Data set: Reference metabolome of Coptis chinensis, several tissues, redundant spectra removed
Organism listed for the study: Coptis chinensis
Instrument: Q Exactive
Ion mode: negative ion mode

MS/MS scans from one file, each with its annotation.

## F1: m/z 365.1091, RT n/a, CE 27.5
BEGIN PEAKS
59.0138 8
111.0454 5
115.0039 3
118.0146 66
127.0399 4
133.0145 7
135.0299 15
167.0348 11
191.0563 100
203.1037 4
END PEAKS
Not annotated.

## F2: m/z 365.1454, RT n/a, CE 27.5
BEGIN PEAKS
59.0138 100 <C2H3O2->
71.0138 2
73.0295 2
85.0298 2
101.0244 5 <C4H5O3->
113.0241 1
207.0872 19 <C8H15O6->
END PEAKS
The ion is C15H25O10-.

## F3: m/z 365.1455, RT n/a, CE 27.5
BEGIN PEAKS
59.0138 100 <C2H3O2->
71.0137 6 <C3H3O2->
89.0244 5 <C3H5O3->
101.0244 6 <C4H5O3->
113.0245 4
161.0456 3
245.1026 4
263.1134 9 <C11H19O7->
305.1244 16 <C13H21O8->
305.1581 1
END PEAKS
The ion is C15H25O10-.

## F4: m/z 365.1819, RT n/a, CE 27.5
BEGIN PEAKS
59.0138 9 <C2H3O2->
71.0138 3 <C3H3O2->
87.0451 15 <C4H7O2->
101.0243 3 <C4H5O3->
153.0919 4 <C9H13O2->
167.1079 4 <C10H15O2->
229.1447 14 <C12H21O4->
245.1396 58 <C12H21O5->
347.1711 4 <C16H27O8->
365.1822 100 <C16H29O9- (precursor)>
END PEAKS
The ion is C16H29O9-.

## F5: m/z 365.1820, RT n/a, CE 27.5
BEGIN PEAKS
59.0138 25 <C2H3O2->
71.0136 11 <C3H3O2->
85.0294 2 <C4H5O2->
89.0244 13 <C3H5O3->
101.0245 12 <C4H5O3->
113.0243 2 <C5H5O3->
119.0349 5 <C4H7O4->
157.1231 11 <C9H17O2->
203.1291 53 <C10H19O4->
365.1819 100 <C16H29O9- (precursor)>
END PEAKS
The ion is C16H29O9-.
